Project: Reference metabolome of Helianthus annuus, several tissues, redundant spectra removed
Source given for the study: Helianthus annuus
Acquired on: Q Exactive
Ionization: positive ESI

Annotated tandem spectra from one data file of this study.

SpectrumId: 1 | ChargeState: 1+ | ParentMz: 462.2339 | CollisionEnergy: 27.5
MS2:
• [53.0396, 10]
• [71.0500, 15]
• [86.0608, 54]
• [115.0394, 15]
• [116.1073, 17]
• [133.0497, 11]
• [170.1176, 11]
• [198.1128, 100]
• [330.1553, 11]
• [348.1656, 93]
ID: The ion is C21H36NO10+. (p = 0.94).
Peak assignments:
53.0396 C4H5+
71.0500 C4H7O+
86.0608 C4H8NO+
115.0394 C5H7O3+
116.1073 C6H14NO+
133.0497 C5H9O4+
170.1176 C9H16NO2+
198.1128 C10H16NO3+
330.1553 C15H24NO7+
348.1656 C15H26NO8+

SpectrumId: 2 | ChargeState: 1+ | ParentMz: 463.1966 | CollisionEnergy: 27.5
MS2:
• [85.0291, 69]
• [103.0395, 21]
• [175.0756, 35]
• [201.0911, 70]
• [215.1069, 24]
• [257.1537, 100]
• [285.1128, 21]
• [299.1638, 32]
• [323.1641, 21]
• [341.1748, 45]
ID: The ion is C24H31O9+. (p = 0.94).
Peak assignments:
85.0291 C4H5O2+
103.0395 C4H7O3+
175.0756 C11H11O2+
201.0911 C13H13O2+
215.1069 C14H15O2+
257.1537 C17H21O2+
285.1128 C17H17O4+
323.1641 C21H23O3+
341.1748 C21H25O4+

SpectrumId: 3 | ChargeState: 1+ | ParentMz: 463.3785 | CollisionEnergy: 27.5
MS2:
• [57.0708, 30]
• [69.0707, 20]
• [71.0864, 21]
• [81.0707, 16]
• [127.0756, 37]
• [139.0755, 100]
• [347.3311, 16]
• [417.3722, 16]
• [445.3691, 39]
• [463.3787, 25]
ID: The ion is C29H51O4+. (p = 0.98).
Peak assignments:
57.0708 C4H9+
69.0707 C5H9+
71.0864 C5H11+
81.0707 C6H9+
127.0756 C7H11O2+
139.0755 C8H11O2+
347.3311 C24H43O+
445.3691 C29H49O3+ loss of H2O
463.3787 precursor

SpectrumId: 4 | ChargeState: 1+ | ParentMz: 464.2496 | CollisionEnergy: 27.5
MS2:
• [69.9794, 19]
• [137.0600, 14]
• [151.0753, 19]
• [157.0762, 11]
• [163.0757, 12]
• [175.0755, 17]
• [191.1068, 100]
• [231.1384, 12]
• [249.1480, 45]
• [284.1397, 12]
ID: Likely formula C21H34O10 ([M+NH4]+, ion C21H38NO10+). Likely class: Prenol lipids. (p = 0.97).
Peak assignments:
137.0600 C8H9O2+
151.0753 C9H11O2+
163.0757 C10H11O2+
175.0755 C11H11O2+
191.1068 C12H15O2+
231.1384 C15H19O2+

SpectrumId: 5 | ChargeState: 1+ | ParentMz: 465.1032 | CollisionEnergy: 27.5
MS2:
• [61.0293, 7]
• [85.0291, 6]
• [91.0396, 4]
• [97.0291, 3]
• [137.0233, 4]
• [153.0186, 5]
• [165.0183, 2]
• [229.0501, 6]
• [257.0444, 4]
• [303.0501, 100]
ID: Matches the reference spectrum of Hyperoside. Formula C21H20O12, ion [M+H]+, structure O=c1c(OC2OC(CO)C(O)C(O)C2O)c(-c2ccc(O)c(O)c2)oc2cc(O)cc(O)c12. The spectrum does not separate it from Isoquercitroside (O=c1c(OC2OC(C(O)CO)C(O)C2O)c(-c2ccc(O)c(O)c2)oc2cc(O)cc(O)c12).
Peak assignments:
61.0293 C2H5O2+
85.0291 C4H5O2+
91.0396 C3H7O3+
97.0291 C5H5O2+
137.0233 C7H5O3+
153.0186 C7H5O4+
165.0183 C8H5O4+
229.0501 C13H9O4+
257.0444 C14H9O5+
303.0501 C15H11O7+

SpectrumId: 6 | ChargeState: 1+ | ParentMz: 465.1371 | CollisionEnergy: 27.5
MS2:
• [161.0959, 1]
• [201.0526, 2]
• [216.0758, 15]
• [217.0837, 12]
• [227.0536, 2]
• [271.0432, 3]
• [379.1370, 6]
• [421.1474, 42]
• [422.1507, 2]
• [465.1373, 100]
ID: Likely formula C20H26O11 ([M+Na]+, ion C20H26NaO11+). (p = 0.96).
Peak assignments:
201.0526 C10H10NaO3+
216.0758 C11H13NaO3+•
217.0837 C11H14NaO3+
227.0536 C8H12NaO6+
271.0432 C9H12NaO8+
379.1370 C17H24NaO8+ loss of C3H2O3
421.1474 C19H26NaO9+ loss of CO2
465.1373 precursor
Candidates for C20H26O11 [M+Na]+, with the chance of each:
0.18 CC=Cc1cc(OC)c(OC2OC(COC(=O)CC(=O)O)C(O)C(O)C2O)c(OC)c1 (in silico)
0.82 none of these

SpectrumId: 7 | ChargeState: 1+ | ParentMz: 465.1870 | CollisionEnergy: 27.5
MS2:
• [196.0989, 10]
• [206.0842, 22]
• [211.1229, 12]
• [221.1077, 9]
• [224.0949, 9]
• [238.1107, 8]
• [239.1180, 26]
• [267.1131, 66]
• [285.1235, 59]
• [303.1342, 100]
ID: Likely formula C22H28N2O9 ([M+H]+, ion C22H29N2O9+). (p = 0.92).
Peak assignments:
206.0842 C14H10N2+•
211.1229 C14H15N2+
221.1077 C15H13N2+
239.1180 C15H15N2O+
267.1131 C16H15N2O2+
285.1235 C16H17N2O3+
303.1342 C16H19N2O4+

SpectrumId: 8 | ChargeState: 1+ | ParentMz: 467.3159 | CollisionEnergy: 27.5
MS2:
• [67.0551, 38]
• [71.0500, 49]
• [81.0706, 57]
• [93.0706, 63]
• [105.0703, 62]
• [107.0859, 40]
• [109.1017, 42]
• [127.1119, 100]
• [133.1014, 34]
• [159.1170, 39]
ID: The ion is C30H43O4+. (p = 0.98).
Peak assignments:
67.0551 C5H7+
71.0500 C4H7O+
81.0706 C6H9+
93.0706 C7H9+
105.0703 C8H9+
107.0859 C8H11+
109.1017 C8H13+
127.1119 C8H15O+
133.1014 C10H13+
159.1170 C12H15+

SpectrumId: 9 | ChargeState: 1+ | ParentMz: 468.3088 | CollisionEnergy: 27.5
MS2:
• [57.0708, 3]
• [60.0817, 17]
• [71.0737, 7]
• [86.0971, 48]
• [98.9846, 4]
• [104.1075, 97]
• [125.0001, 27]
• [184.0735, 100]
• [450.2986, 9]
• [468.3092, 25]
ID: lysophosphatidylcholine; LPC 14:0; C22H46NO7P; [M+H]+.
Peak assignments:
60.0817 C3H10N+
86.0971 C5H12N+
98.9846 H4O4P+
104.1075 C5H14NO+
125.0001 C2H6O4P+
184.0735 C5H15NO4P+
450.2986 C22H45NO6P+ loss of H2O
468.3092 precursor

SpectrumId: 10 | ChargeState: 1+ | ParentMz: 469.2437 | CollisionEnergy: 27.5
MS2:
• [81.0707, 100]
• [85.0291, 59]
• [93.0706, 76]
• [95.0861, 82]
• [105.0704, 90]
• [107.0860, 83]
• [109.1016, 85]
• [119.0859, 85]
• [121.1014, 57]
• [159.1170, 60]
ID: The ion is C24H37O9+. (p = 0.98).
Peak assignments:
81.0707 C6H9+
85.0291 C4H5O2+
93.0706 C7H9+
95.0861 C7H11+
105.0704 C8H9+
107.0860 C8H11+
109.1016 C8H13+
119.0859 C9H11+
121.1014 C9H13+
159.1170 C12H15+

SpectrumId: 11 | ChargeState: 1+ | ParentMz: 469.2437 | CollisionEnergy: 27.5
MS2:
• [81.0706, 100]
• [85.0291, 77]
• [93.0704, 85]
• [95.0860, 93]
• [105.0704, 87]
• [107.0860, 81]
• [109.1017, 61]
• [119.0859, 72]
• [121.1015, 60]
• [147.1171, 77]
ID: The ion is C24H37O9+. (p = 0.98).
Peak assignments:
81.0706 C6H9+
85.0291 C4H5O2+
93.0704 C7H9+
95.0860 C7H11+
105.0704 C8H9+
107.0860 C8H11+
109.1017 C8H13+
119.0859 C9H11+
121.1015 C9H13+
147.1171 C11H15+

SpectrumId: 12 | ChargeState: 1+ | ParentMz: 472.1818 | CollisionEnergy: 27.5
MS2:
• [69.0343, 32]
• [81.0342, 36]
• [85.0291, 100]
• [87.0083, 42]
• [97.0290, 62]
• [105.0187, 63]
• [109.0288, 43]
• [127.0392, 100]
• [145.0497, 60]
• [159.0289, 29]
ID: Likely formula C21H26O11 ([M+NH4]+, ion C21H30NO11+). (p = 0.98).
Peak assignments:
69.0343 C4H5O+
81.0342 C5H5O+
85.0291 C4H5O2+
87.0083 C3H3O3+
97.0290 C5H5O2+
105.0187 C3H5O4+
109.0288 C6H5O2+
127.0392 C6H7O3+
145.0497 C6H9O4+
159.0289 C6H7O5+

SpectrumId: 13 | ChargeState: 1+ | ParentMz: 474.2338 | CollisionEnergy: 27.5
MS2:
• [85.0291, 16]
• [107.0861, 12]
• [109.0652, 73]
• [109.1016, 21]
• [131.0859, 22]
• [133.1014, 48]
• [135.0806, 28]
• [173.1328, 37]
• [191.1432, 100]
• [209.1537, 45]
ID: Likely formula C22H32O10 ([M+NH4]+, ion C22H36NO10+). (p = 0.99).
Peak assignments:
85.0291 C4H5O2+
107.0861 C8H11+
109.0652 C7H9O+
109.1016 C8H13+
131.0859 C10H11+
133.1014 C10H13+
135.0806 C9H11O+
173.1328 C13H17+
191.1432 C13H19O+
209.1537 C13H21O2+

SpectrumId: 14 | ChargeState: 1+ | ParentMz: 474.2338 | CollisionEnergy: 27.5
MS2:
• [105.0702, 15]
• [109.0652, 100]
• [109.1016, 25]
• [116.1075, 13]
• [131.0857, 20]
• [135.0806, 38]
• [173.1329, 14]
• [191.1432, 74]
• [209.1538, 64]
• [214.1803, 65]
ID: The ion is C22H36NO10+. (p = 0.99).
Peak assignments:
105.0702 C8H9+
109.0652 C7H9O+
109.1016 C8H13+
131.0857 C10H11+
135.0806 C9H11O+
173.1329 C13H17+
191.1432 C13H19O+
209.1538 C13H21O2+
214.1803 C12H24NO2+

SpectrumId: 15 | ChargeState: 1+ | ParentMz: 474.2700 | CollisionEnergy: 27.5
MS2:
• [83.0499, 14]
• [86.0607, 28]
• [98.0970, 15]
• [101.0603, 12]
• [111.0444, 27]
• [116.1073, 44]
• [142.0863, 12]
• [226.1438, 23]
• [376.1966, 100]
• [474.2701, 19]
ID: Formula only (level 4): ion C23H40NO9+; adduct uncertain.
Peak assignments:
83.0499 C5H7O+
86.0607 C4H8NO+
98.0970 C6H12N+
101.0603 C5H9O2+
111.0444 C6H7O2+
116.1073 C6H14NO+
142.0863 C7H12NO2+
226.1438 C12H20NO3+
376.1966 C17H30NO8+ loss of C6H10O
474.2701 precursor

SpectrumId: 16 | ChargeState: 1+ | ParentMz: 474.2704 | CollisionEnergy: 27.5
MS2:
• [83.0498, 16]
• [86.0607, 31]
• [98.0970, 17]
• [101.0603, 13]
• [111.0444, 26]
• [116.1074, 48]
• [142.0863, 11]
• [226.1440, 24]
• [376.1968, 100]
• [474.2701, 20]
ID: Level 4: C23H40NO9+.
Peak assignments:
83.0498 C5H7O+
86.0607 C4H8NO+
98.0970 C6H12N+
101.0603 C5H9O2+
111.0444 C6H7O2+
116.1074 C6H14NO+
142.0863 C7H12NO2+
226.1440 C12H20NO3+
376.1968 C17H30NO8+ loss of C6H10O
474.2701 precursor

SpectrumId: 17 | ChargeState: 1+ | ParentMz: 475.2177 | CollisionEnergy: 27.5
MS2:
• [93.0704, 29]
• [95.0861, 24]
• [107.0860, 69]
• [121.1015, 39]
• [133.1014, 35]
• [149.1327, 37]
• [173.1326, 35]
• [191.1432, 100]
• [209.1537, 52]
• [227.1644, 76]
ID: The ion is C22H35O11+. (p = 0.99).
Peak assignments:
93.0704 C7H9+
95.0861 C7H11+
107.0860 C8H11+
121.1015 C9H13+
133.1014 C10H13+
149.1327 C11H17+
173.1326 C13H17+
191.1432 C13H19O+
209.1537 C13H21O2+
227.1644 C13H23O3+

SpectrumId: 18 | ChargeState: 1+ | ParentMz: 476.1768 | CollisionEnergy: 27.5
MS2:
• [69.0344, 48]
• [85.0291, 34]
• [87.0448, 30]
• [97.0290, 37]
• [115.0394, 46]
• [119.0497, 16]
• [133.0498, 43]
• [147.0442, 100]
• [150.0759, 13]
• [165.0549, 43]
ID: Likely formula C20H26O12 ([M+NH4]+, ion C20H30NO12+). (p = 0.96).
Peak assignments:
69.0344 C4H5O+
85.0291 C4H5O2+
87.0448 C4H7O2+
97.0290 C5H5O2+
115.0394 C5H7O3+
119.0497 C8H7O+
133.0498 C5H9O4+
147.0442 C9H7O2+
150.0759 C5H12NO4+
165.0549 C9H9O3+
Candidates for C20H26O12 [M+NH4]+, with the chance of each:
0.12 p-Coumaric acid 4-[apiosyl-(1->2)-glucoside], O=C(O)C=Cc1ccc(OC2OC(CO)C(O)C(O)C2OC2OCC(O)(CO)C2O)cc1
0.06 O=C(O)C=Cc1ccc(OC2OC(COC3OCC(O)(CO)C3O)C(O)C(O)C2O)cc1 (in silico)
0.03 O=C(C=Cc1ccc(O)cc1)OC1OC(COC2OCC(O)(CO)C2O)C(O)C(O)C1O (in silico)
0.03 O=C(O)C=Cc1ccccc1OC1OC(COC2OCC(O)(CO)C2O)C(O)C(O)C1O (in silico)
0.76 none of these

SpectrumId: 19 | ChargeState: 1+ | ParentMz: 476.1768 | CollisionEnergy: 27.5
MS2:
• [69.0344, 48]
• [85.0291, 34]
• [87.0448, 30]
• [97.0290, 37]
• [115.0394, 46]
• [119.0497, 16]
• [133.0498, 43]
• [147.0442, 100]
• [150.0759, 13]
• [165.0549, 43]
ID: Likely formula C20H26O12 ([M+NH4]+, ion C20H30NO12+). (p = 0.96).
Peak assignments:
69.0344 C4H5O+
85.0291 C4H5O2+
87.0448 C4H7O2+
97.0290 C5H5O2+
115.0394 C5H7O3+
119.0497 C8H7O+
133.0498 C5H9O4+
147.0442 C9H7O2+
150.0759 C5H12NO4+
165.0549 C9H9O3+
Candidates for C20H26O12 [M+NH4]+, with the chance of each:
0.12 p-Coumaric acid 4-[apiosyl-(1->2)-glucoside], O=C(O)C=Cc1ccc(OC2OC(CO)C(O)C(O)C2OC2OCC(O)(CO)C2O)cc1
0.06 O=C(O)C=Cc1ccc(OC2OC(COC3OCC(O)(CO)C3O)C(O)C(O)C2O)cc1 (in silico)
0.03 O=C(C=Cc1ccc(O)cc1)OC1OC(COC2OCC(O)(CO)C2O)C(O)C(O)C1O (in silico)
0.03 O=C(O)C=Cc1ccccc1OC1OC(COC2OCC(O)(CO)C2O)C(O)C(O)C1O (in silico)
0.76 none of these

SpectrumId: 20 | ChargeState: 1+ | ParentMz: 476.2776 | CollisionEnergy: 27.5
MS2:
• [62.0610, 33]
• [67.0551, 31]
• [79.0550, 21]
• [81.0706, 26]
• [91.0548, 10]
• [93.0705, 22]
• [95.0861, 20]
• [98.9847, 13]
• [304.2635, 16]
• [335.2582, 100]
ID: LPE 18:3, C23H42NO7P, [M+H]+; lysophosphatidylethanolamine by its class-specific fragments. Double-bond position and branching are not determined.
Peak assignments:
62.0610 C2H8NO+
67.0551 C5H7+
79.0550 C6H7+
81.0706 C6H9+
91.0548 C7H7+
93.0705 C7H9+
95.0861 C7H11+
98.9847 H4O4P+
304.2635 C20H34NO+
335.2582 C21H35O3+

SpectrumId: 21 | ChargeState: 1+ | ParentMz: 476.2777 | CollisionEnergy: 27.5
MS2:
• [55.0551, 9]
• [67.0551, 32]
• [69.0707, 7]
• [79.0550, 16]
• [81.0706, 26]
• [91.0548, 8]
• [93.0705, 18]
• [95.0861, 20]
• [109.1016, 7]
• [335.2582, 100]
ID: Fragments are those of a lysophosphatidylethanolamine. Mass fits LPE 18:3, C23H42NO7P, as [M+H]+.
Peak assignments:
55.0551 C4H7+
67.0551 C5H7+
69.0707 C5H9+
79.0550 C6H7+
81.0706 C6H9+
91.0548 C7H7+
93.0705 C7H9+
95.0861 C7H11+
109.1016 C8H13+
335.2582 C21H35O3+

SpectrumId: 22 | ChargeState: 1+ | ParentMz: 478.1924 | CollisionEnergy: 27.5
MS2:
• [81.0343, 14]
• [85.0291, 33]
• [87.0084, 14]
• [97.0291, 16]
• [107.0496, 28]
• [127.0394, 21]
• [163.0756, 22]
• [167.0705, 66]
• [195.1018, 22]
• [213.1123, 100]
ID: Likely formula C20H28O12 ([M+NH4]+, ion C20H32NO12+). (p = 0.99).
Peak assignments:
81.0343 C5H5O+
85.0291 C4H5O2+
87.0084 C3H3O3+
97.0291 C5H5O2+
107.0496 C7H7O+
127.0394 C6H7O3+
163.0756 C10H11O2+
167.0705 C9H11O3+
195.1018 C11H15O3+
213.1123 C11H17O4+
Candidates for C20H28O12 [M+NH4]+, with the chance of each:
0.13 COc1cc(CCCO)cc(OC)c1OC1OC(COC(=O)CC(=O)O)C(O)C(O)C1O (in silico)
0.87 none of these

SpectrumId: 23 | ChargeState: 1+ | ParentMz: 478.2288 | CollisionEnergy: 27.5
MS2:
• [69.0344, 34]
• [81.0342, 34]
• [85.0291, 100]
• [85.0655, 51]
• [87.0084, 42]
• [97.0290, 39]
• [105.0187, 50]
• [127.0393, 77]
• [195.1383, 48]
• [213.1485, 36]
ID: Likely formula C21H32O11 ([M+NH4]+, ion C21H36NO11+). (p = 0.98).
Peak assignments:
69.0344 C4H5O+
81.0342 C5H5O+
85.0291 C4H5O2+
85.0655 C5H9O+
87.0084 C3H3O3+
97.0290 C5H5O2+
105.0187 C3H5O4+
127.0393 C6H7O3+
195.1383 C12H19O2+
213.1485 C12H21O3+

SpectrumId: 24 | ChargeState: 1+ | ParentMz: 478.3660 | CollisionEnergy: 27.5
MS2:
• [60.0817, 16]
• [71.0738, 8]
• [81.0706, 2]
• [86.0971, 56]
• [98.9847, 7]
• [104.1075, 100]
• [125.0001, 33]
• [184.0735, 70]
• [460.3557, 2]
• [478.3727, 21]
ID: The ion is C25H53NO5P+. Likely class: Glycerophospholipids. (p = 0.99).
Peak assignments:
60.0817 C3H10N+
86.0971 C5H12N+
98.9847 H4O4P+
104.1075 C5H14NO+
125.0001 C2H6O4P+
184.0735 C5H15NO4P+
478.3727 precursor

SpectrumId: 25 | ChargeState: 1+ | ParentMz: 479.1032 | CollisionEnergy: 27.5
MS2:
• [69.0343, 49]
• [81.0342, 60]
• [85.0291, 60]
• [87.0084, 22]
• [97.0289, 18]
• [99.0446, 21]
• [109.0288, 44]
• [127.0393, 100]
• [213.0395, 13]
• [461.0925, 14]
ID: Tentative composition C18H23O15+. (p = 0.77).
Peak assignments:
69.0343 C4H5O+
81.0342 C5H5O+
85.0291 C4H5O2+
87.0084 C3H3O3+
97.0289 C5H5O2+
99.0446 C5H7O2+
109.0288 C6H5O2+
127.0393 C6H7O3+
213.0395 C9H9O6+
461.0925 C18H21O14+ loss of H2O

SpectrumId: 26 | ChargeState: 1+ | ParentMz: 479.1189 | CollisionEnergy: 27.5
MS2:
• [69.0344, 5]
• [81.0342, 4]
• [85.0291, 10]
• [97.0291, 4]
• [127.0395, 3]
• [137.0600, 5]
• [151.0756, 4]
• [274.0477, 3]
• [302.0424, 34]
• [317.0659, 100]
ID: [M+H]+, C22H22O12, COc1cc(-c2oc3cc(O)cc(O)c3c(=O)c2OC2OC(CO)C(O)C(O)C2O)ccc1O, Isorhamnetin-3-O-glucoside [level 2] The spectrum does not separate it from COc1c(-c2ccc(O)c(OC3OC(CO)C(O)C(O)C3O)c2)oc2cc(O)cc(O)c2c1=O. (Flavonoids).
Peak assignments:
69.0344 C4H5O+
81.0342 C5H5O+
85.0291 C4H5O2+
97.0291 C5H5O2+
127.0395 C6H7O3+
302.0424 C15H10O7+•
317.0659 C16H13O7+

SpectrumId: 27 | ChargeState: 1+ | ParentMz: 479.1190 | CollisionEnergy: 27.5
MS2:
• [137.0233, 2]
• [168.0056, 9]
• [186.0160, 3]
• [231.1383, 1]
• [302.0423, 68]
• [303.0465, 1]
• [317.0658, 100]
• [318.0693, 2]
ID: The ion is C22H23O12+. Likely class: Flavonoids. (p = 1.00).
Peak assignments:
302.0423 C15H10O7+•
317.0658 C16H13O7+

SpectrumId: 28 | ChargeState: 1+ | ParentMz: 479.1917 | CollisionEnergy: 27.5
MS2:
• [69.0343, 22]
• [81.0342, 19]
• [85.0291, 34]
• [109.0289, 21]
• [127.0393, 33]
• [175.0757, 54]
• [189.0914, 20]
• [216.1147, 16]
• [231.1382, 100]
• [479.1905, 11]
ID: The ion is C24H31O10+. (p = 0.93).
Peak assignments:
69.0343 C4H5O+
81.0342 C5H5O+
85.0291 C4H5O2+
109.0289 C6H5O2+
127.0393 C6H7O3+
175.0757 C11H11O2+
189.0914 C12H13O2+
216.1147 C14H16O2+•
231.1382 C15H19O2+
479.1905 precursor

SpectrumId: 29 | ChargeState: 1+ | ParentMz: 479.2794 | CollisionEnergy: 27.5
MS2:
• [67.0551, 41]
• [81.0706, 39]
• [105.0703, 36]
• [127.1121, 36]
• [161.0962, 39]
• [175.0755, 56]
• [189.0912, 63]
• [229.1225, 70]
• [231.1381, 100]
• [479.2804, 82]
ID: The ion is C30H39O5+. (p = 0.97).
Peak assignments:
67.0551 C5H7+
81.0706 C6H9+
105.0703 C8H9+
127.1121 C8H15O+
161.0962 C11H13O+
175.0755 C11H11O2+
189.0912 C12H13O2+
229.1225 C15H17O2+
231.1381 C15H19O2+
479.2804 precursor

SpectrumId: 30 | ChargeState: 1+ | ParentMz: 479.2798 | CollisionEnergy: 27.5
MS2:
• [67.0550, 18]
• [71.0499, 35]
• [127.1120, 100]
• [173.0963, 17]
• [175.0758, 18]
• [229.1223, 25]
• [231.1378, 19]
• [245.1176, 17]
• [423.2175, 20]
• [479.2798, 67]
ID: The ion is C30H39O5+. (p = 0.97).
Peak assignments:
67.0550 C5H7+
71.0499 C4H7O+
127.1120 C8H15O+
173.0963 C12H13O+
175.0758 C11H11O2+
229.1223 C15H17O2+
231.1378 C15H19O2+
245.1176 C15H17O3+
423.2175 C26H31O5+ loss of C4H8
479.2798 precursor
